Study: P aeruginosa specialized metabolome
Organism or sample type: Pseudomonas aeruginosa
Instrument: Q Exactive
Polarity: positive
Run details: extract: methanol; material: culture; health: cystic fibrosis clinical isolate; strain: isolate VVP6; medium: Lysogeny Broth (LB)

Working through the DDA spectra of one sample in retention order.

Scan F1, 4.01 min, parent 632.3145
70.065; I=11 (C4H8N+)
84.044; I=51 (C4H6NO+)
86.096; I=68 (C5H12N+)
102.055; I=50 (C4H8NO2+)
132.102; I=13 (C6H14NO2+)
197.128; I=26 (C10H17N2O2+)
215.139; I=33 (C10H19N2O3+)
241.082; I=9 (C10H13N2O5+)
243.134; I=13 (C11H19N2O4+)
632.314; I=100 (precursor)
-> Likely formula C27H45N5O12 ([M+H]+, ion C27H46N5O12+).

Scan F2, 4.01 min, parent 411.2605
56.050; I=20 (C3H6N+)
70.065; I=100 (C4H8N+)
98.096; I=13 (C6H12N+)
153.102; I=40 (C8H13N2O+)
169.134; I=24 (C9H17N2O+)
181.097; I=11 (C9H13N2O2+)
197.128; I=17 (C10H17N2O2+)
215.139; I=57 (C10H19N2O3+)
298.176; I=12 (C14H24N3O4+)
411.260; I=75 (precursor)
-> Likely formula C20H34N4O5 ([M+H]+, ion C20H35N4O5+). Likely class: Polypeptides.

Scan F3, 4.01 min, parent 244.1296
70.065; I=100 (C4H8N+)
84.044; I=5 (C4H6NO+)
130.050; I=15 (C5H8NO3+)
147.076; I=33 (C5H11N2O3+)
227.102; I=6 (C10H15N2O4+)
244.129; I=37 (precursor)
-> Ion formula C10H18N3O4+; adduct and structure open. Likely class: Carboxylic acids and derivatives.

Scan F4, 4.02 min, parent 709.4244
70.065; I=100 (C4H8N+)
72.081; I=14 (C4H10N+)
86.096; I=14 (C5H12N+)
115.087; I=8 (C5H11N2O+)
169.133; I=15 (C9H17N2O+)
186.087; I=9 (C7H12N3O3+)
187.072; I=8 (C7H11N2O4+)
226.119; I=17 (C10H16N3O3+)
301.150; I=27
709.427; I=76 (precursor)
-> Likely formula C33H56N8O9 ([M+H]+, ion C33H57N8O9+). Likely class: Polypeptides.

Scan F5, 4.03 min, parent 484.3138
70.065; I=84 (C4H8N+)
72.081; I=33 (C4H10N+)
86.096; I=25 (C5H12N+)
127.087; I=41 (C6H11N2O+)
155.081; I=31 (C7H11N2O2+)
185.165; I=11 (C10H21N2O+)
213.160; I=4 (C11H21N2O2+)
215.139; I=37 (C10H19N2O3+)
272.160; I=17 (C12H22N3O4+)
484.313; I=100 (precursor)
-> Likely formula C23H41N5O6 ([M+H]+, ion C23H42N5O6+). Likely class: Polypeptides.
Possible structures for C23H41N5O6 [M+H]+ (probability): CC(C)CC(NC(=O)C(N)C(C)C)C(=O)NCC(=O)N1CCCC1C(=O)NC(C(=O)O)C(C)C: 0.47 | CCC(C)C(NC(=O)C(N)C(C)C)C(=O)NCC(=O)N1CCCC1C(=O)NC(C(=O)O)C(C)C (in silico): 0.04 | CCC(C)C(N)C(=O)NC(C(=O)NCC(=O)N1CCCC1C(=O)NC(C(=O)O)C(C)C)C(C)C (in silico): 0.04 | not listed: 0.45

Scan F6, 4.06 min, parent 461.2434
56.050; I=4 (C3H6N+)
70.065; I=100 (C4H8N+)
74.060; I=4
101.071; I=6 (C4H9N2O+)
104.053; I=4
157.097; I=18 (C7H13N2O2+)
205.101; I=5
229.155; I=96 (C11H21N2O3+)
461.241; I=15 (precursor)
-> Ion formula C20H37N4O6S+; adduct and structure open.

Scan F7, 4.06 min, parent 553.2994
70.065; I=100 (C4H8N+)
72.081; I=28 (C4H10N+)
86.096; I=7 (C5H12N+)
133.061; I=5 (C4H9N2O3+)
147.077; I=8 (C5H11N2O3+)
183.149; I=4 (C10H19N2O+)
211.144; I=5 (C11H19N2O2+)
213.087; I=8 (C9H13N2O4+)
230.114; I=52 (C9H16N3O4+)
244.129; I=12 (C10H18N3O4+)
-> Ion formula C25H41N6O8+; adduct and structure open.

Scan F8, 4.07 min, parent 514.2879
70.065; I=91 (C4H8N+)
72.081; I=30 (C4H10N+)
159.076; I=7 (C6H11N2O3+)
187.072; I=5 (C7H11N2O4+)
229.155; I=100 (C11H21N2O3+)
514.288; I=16 (precursor)
-> Ion formula C23H40N5O8+; adduct and structure open.

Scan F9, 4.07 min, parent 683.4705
70.065; I=100 (C4H8N+)
72.081; I=3
86.096; I=19 (C5H12N+)
169.134; I=3
183.149; I=9 (C10H19N2O+)
211.144; I=6 (C11H19N2O2+)
229.155; I=70 (C11H21N2O3+)
342.239; I=94 (C17H32N3O4+)
-> Ion formula C34H63N6O8+; adduct and structure open.

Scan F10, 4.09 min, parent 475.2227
56.050; I=9 (C3H6N+)
61.011; I=3
70.065; I=100 (C4H8N+)
104.053; I=3
171.077; I=12 (C7H11N2O3+)
219.080; I=4
229.155; I=83 (C11H21N2O3+)
475.222; I=17 (precursor)
-> Ion formula C20H35N4O7S+; adduct and structure open.

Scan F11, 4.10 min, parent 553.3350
70.065; I=100 (C4H8N+)
86.096; I=14 (C5H12N+)
87.055; I=7 (C3H7N2O+)
167.081; I=7 (C8H11N2O2+)
183.149; I=5 (C10H19N2O+)
211.144; I=5 (C11H19N2O2+)
212.103; I=14 (C9H14N3O3+)
229.155; I=31 (C11H21N2O3+)
309.145; I=5 (C15H21N2O5+)
553.335; I=94 (precursor)
-> Likely formula C26H44N6O7 ([M+H]+, ion C26H45N6O7+).

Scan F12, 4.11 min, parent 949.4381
56.050; I=5 (C3H6N+)
70.065; I=100 (C4H8N+)
110.071; I=3
171.076; I=10 (C7H11N2O3+)
183.149; I=4 (C10H19N2O+)
219.079; I=5
229.155; I=54 (C11H21N2O3+)
475.222; I=64
576.352; I=5
949.441; I=8 (precursor)
-> Likely formula C20H34N4O7S ([2M+H]+, ion C40H69N8O14S2+). Another ion of the same compound would help confirm this.

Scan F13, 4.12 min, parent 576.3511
70.065; I=37 (C4H8N+)
86.097; I=6 (C5H12N+)
110.071; I=52 (C5H8N3+)
116.071; I=12 (C5H10NO2+)
178.134; I=15 (C10H16N3+)
183.149; I=23 (C10H19N2O+)
211.144; I=12 (C11H19N2O2+)
223.155; I=22 (C11H19N4O+)
251.150; I=13 (C12H19N4O2+)
576.350; I=100 (precursor)
-> Likely formula C28H45N7O6 ([M+H]+, ion C28H46N7O6+). Likely class: Polypeptides.
Possible structures for C28H45N7O6 [M+H]+ (probability): CC(C)CC(NC(=O)C1CCCN1C(=O)C(CC(C)C)NC(=O)C(N)Cc1cnc[nH]1)C(=O)N1CCCC1C(=O)O: 0.30 | CC(C)CC(N)C(=O)NC(Cc1cnc[nH]1)C(=O)N1CCCC1C(=O)NC(CC(C)C)C(=O)N1CCCC1C(=O)O (in silico): 0.04 | not listed: 0.66

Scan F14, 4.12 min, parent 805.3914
70.065; I=94 (C4H8N+)
84.044; I=10 (C4H6NO+)
98.060; I=11 (C5H8NO+)
101.071; I=11 (C4H9N2O+)
115.087; I=15 (C5H11N2O+)
126.055; I=10 (C6H8NO2+)
226.119; I=23 (C10H16N3O3+)
251.121; I=10
527.282; I=14
805.391; I=100 (precursor)
-> Likely formula C37H56N8O10S ([M+H]+, ion C37H57N8O10S+). Likely class: Polypeptides.
Possible structures for C37H56N8O10S [M+H]+ (probability): CSCCC(N)C(=O)NC(Cc1ccccc1)C(=O)N1CCCC1C(=O)N1CCCC1C(=O)NC(CCC(N)=O)C(=O)NC(CO)C(=O)NC(C(=O)O)C(C)C (in silico): 0.19 | not listed: 0.81

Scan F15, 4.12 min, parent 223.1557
83.060; I=4 (C4H7N2+)
86.096; I=6 (C5H12N+)
95.060; I=21 (C5H7N2+)
110.071; I=100 (C5H8N3+)
138.066; I=7 (C6H8N3O+)
178.134; I=52 (C10H16N3+)
206.129; I=6 (C11H16N3O+)
223.155; I=33 (precursor)
-> Ion formula C11H19N4O+; adduct and structure open. Likely class: Carboxylic acids and derivatives. Co-elutes with F13, which gives this ion as a fragment: possibly formed in the source.

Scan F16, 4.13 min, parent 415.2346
70.065; I=100 (C4H8N+)
72.081; I=19 (C4H10N+)
86.096; I=8 (C5H12N+)
120.081; I=7 (C8H10N+)
143.118; I=6 (C7H15N2O+)
217.134; I=21 (C13H17N2O+)
245.129; I=12 (C14H17N2O2+)
268.165; I=11 (C13H22N3O3+)
387.238; I=13 (C21H31N4O3+)
415.234; I=13 (precursor)
-> Likely formula C22H30N4O4 ([M+H]+, ion C22H31N4O4+). Likely class: Carboxylic acids and derivatives.
Possible structures for C22H30N4O4 [M+H]+ (probability): CC1NC(=O)C(C(C)C)NC(=O)C(Cc2ccccc2)NC(=O)C2CCCN2C1=O (in silico): 0.06 | CC1NC(=O)C2CCCN2C(=O)C(Cc2ccccc2)NC(=O)C(C(C)C)NC1=O (in silico): 0.06 | not listed: 0.88

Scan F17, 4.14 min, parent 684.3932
70.065; I=77 (C4H8N+)
86.096; I=100 (C5H12N+)
102.055; I=9 (C4H8NO2+)
133.061; I=6 (C4H9N2O3+)
213.087; I=7 (C9H13N2O4+)
215.139; I=28 (C10H19N2O3+)
230.114; I=47 (C9H16N3O4+)
243.134; I=53 (C11H19N2O4+)
455.286; I=11
684.392; I=93 (precursor)
-> Likely formula C31H53N7O10 ([M+H]+, ion C31H54N7O10+). Likely class: Carboxylic acids and derivatives.

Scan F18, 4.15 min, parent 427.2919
70.065; I=91 (C4H8N+)
72.081; I=23 (C4H10N+)
86.096; I=18 (C5H12N+)
185.165; I=6 (C10H21N2O+)
215.139; I=100 (C10H19N2O3+)
427.293; I=13 (precursor)
-> Likely formula C21H38N4O5 ([M+H]+, ion C21H39N4O5+). Likely class: Polypeptides.
Possible structures for C21H38N4O5 [M+H]+ (probability): CC(C)CC(NC(=O)C(N)C(C)C)C(=O)N1CCCC1C(=O)NC(C(=O)O)C(C)C: 0.15 | CCC(C)C(NC(=O)C(N)C(C)C)C(=O)N1CCCC1C(=O)NC(C(=O)O)C(C)C (in silico): 0.07 | not listed: 0.78

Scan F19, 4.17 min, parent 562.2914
56.050; I=12 (C3H6N+)
70.065; I=100 (C4H8N+)
74.060; I=9 (C3H8NO+)
104.053; I=24 (C4H10NS+)
130.086; I=12 (C6H12NO2+)
175.108; I=6 (C7H15N2O3+)
185.092; I=11 (C8H13N2O3+)
229.155; I=85 (C11H21N2O3+)
360.194; I=8 (C16H30N3O4S+)
562.289; I=66 (precursor)
-> Likely formula C24H43N5O8S ([M+H]+, ion C24H44N5O8S+).
Possible structures for C24H43N5O8S [M+H]+ (probability): CSCCC(NC(=O)C(NC(=O)C(N)C(C)O)C(C)O)C(=O)N1CCCC1C(=O)NC(CC(C)C)C(=O)O (in silico): 0.07 | CCC(C)C(NC(=O)C1CCCN1C(=O)C(CCSC)NC(=O)C(NC(=O)C(N)C(C)O)C(C)O)C(=O)O (in silico): 0.05 | not listed: 0.88

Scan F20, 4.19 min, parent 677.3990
70.065; I=55 (C4H8N+)
86.096; I=12 (C5H12N+)
110.071; I=28 (C5H8N3+)
167.093; I=15 (C7H11N4O+)
183.149; I=22 (C10H19N2O+)
195.088; I=19 (C8H11N4O2+)
211.145; I=13 (C11H19N2O2+)
239.114; I=49 (C10H15N4O3+)
352.197; I=15
677.400; I=100 (precursor)
-> Likely formula C32H52N8O8 ([M+H]+, ion C32H53N8O8+). Likely class: Polypeptides.
